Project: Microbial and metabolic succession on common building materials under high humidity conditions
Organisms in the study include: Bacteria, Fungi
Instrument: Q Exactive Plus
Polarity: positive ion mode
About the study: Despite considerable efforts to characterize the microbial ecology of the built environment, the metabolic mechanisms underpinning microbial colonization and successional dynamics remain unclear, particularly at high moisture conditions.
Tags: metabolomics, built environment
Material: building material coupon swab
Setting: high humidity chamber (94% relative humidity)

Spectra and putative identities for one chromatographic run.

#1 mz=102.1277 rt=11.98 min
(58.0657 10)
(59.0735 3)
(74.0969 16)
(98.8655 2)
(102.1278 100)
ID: Ion C6H16N+, likely [M+H]+ of C6H15N; structure open. Class: Organonitrogen compounds.
Candidates for C6H15N [M+H]+, with the chance of each: Triethylamine, CCN(CC)CC 0.41; hexylamine, CCCCCCN 0.27; not listed 0.32
Peak assignments: m/z 58.0657 C3H8N+; m/z 74.0969 C4H12N+; m/z 102.1278 precursor

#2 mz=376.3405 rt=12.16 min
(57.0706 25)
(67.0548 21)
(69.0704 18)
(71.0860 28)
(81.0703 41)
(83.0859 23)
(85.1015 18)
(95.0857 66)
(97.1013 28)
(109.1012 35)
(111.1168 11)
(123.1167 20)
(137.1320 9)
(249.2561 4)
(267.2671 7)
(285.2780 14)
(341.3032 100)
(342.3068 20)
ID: MG 18:0, C21H42O4, [M+NH4]+ (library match).
Peak assignments: m/z 71.0860 C5H11+; m/z 81.0703 C6H9+; m/z 83.0859 C6H11+; m/z 85.1015 C6H13+; m/z 95.0857 C7H11+; m/z 97.1013 C7H13+; m/z 109.1012 C8H13+; m/z 111.1168 C8H15+; m/z 123.1167 C9H15+; m/z 137.1320 C10H17+; m/z 249.2561 C18H33+; m/z 267.2671 C18H35O+; m/z 285.2780 C18H37O2+; m/z 341.3032 C21H41O3+

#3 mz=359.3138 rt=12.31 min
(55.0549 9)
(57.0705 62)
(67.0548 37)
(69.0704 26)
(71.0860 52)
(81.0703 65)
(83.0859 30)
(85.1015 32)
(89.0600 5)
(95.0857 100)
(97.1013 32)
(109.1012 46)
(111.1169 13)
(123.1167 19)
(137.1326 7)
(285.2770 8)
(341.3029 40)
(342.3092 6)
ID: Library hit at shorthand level: MG 18:0 | C21H42O4 | [M+H]+.
Peak assignments: m/z 55.0549 C4H7+; m/z 57.0705 C4H9+; m/z 67.0548 C5H7+; m/z 69.0704 C5H9+; m/z 71.0860 C5H11+; m/z 81.0703 C6H9+; m/z 83.0859 C6H11+; m/z 85.1015 C6H13+; m/z 95.0857 C7H11+; m/z 97.1013 C7H13+; m/z 109.1012 C8H13+; m/z 111.1169 C8H15+; m/z 123.1167 C9H15+; m/z 137.1326 C10H17+; m/z 285.2770 C18H37O2+; m/z 341.3029 C21H41O3+

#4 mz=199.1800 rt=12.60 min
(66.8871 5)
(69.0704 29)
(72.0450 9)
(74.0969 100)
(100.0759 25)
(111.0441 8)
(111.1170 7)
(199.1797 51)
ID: Ion C11H23N2O+, likely [M+H]+ of C11H22N2O; structure open.
Candidates for C11H22N2O [M+H]+, with the chance of each: 3-cyclohexyl-1,1-diethylurea, CCN(CC)C(=O)NC1CCCCC1 0.20; not listed 0.80
Peak assignments: m/z 69.0704 C5H9+; m/z 72.0450 C3H6NO+; m/z 74.0969 C4H12N+; m/z 100.0759 C5H10NO+; m/z 111.1170 C8H15+; m/z 199.1797 precursor

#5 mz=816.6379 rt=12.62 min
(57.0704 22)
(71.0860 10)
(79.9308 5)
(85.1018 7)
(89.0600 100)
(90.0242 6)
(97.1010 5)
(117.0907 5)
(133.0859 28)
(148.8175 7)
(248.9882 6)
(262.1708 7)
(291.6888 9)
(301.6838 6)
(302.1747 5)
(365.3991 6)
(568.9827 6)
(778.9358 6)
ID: Ion C42H90NO13+, likely [M+NH4]+ of C42H86O13; structure open.
Candidates for C42H86O13 [M+NH4]+, with the chance of each: CCCCCCCCCCCCCCCCCCOCCOCCOCCOCCOCCOCCOCCOCCOCCOCCOCCOCCO 0.49; not listed 0.51
Peak assignments: m/z 57.0704 C4H9+; m/z 71.0860 C5H11+; m/z 85.1018 C6H13+; m/z 89.0600 C4H9O2+; m/z 97.1010 C7H13+; m/z 117.0907 C6H13O2+; m/z 133.0859 C6H13O3+; m/z 302.1747 C18H24NO3+

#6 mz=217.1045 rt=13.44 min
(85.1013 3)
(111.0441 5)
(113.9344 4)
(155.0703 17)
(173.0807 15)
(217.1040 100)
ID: Unknown.

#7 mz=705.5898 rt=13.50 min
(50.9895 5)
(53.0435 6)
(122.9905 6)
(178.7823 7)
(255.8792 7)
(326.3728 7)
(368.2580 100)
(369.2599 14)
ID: No confident match or formula.

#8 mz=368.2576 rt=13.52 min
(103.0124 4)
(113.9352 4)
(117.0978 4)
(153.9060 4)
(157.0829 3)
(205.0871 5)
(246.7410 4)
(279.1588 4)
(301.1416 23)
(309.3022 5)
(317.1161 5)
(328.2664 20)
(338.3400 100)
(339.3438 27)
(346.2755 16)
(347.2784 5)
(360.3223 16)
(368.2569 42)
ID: No confident match or formula.

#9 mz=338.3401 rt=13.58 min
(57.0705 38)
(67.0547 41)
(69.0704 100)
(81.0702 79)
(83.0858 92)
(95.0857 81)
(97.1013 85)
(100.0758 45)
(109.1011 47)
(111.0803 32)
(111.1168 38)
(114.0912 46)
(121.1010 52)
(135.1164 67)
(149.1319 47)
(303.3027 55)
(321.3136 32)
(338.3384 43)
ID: Composition C22H44NO+; not identified further.
Peak assignments: m/z 57.0705 C4H9+; m/z 67.0547 C5H7+; m/z 69.0704 C5H9+; m/z 81.0702 C6H9+; m/z 83.0858 C6H11+; m/z 95.0857 C7H11+; m/z 97.1013 C7H13+; m/z 100.0758 C5H10NO+; m/z 109.1011 C8H13+; m/z 111.0803 C7H11O+; m/z 111.1168 C8H15+; m/z 114.0912 C6H12NO+; m/z 121.1010 C9H13+; m/z 135.1164 C10H15+; m/z 149.1319 C11H17+; m/z 303.3027 C22H39+; m/z 321.3136 C22H41O+; m/z 338.3384 precursor

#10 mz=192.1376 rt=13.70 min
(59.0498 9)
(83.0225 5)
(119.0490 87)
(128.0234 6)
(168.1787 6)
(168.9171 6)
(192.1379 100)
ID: Composition C12H18NO+; not identified further. Class: Benzene and substituted derivatives.
Peak assignments: m/z 59.0498 C3H7O+; m/z 119.0490 C8H7O+; m/z 192.1379 precursor

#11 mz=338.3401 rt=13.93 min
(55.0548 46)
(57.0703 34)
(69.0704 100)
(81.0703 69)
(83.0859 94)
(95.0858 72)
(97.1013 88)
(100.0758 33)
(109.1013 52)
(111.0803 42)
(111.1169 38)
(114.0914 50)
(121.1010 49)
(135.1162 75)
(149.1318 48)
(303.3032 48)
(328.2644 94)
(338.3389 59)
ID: [M+H]+ of FA 22:1 amide, C22H43NO; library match, given at the level the spectrum supports.
Peak assignments: m/z 55.0548 C4H7+; m/z 57.0703 C4H9+; m/z 69.0704 C5H9+; m/z 81.0703 C6H9+; m/z 83.0859 C6H11+; m/z 95.0858 C7H11+; m/z 97.1013 C7H13+; m/z 100.0758 C5H10NO+; m/z 109.1013 C8H13+; m/z 111.0803 C7H11O+; m/z 111.1169 C8H15+; m/z 114.0914 C6H12NO+; m/z 121.1010 C9H13+; m/z 135.1162 C10H15+; m/z 149.1318 C11H17+; m/z 303.3032 C22H39+; m/z 338.3389 precursor

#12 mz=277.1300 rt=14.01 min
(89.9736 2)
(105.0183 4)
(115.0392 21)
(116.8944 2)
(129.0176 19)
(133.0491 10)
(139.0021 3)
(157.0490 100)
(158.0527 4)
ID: Not annotated.

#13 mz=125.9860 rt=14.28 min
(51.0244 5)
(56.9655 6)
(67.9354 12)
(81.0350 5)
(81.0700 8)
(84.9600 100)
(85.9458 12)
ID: No confident match or formula.

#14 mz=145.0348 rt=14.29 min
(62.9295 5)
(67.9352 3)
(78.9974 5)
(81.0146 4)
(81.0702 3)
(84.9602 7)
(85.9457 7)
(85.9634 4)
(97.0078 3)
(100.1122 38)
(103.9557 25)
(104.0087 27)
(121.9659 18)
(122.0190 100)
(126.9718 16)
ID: Not annotated.

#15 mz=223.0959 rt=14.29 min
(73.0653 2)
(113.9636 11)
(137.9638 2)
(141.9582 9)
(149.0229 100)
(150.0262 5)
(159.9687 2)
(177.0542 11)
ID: C12H14O4, seen as [M+H]+; assigned to Diethyl phthalate, CCOC(=O)c1ccccc1C(=O)OCC.
Candidates for C12H14O4 [M+H]+, with the chance of each: Diethyl phthalate, CCOC(=O)c1ccccc1C(=O)OCC 0.94; not listed 0.06
Peak assignments: m/z 149.0229 C8H5O3+; m/z 177.0542 C10H9O3+
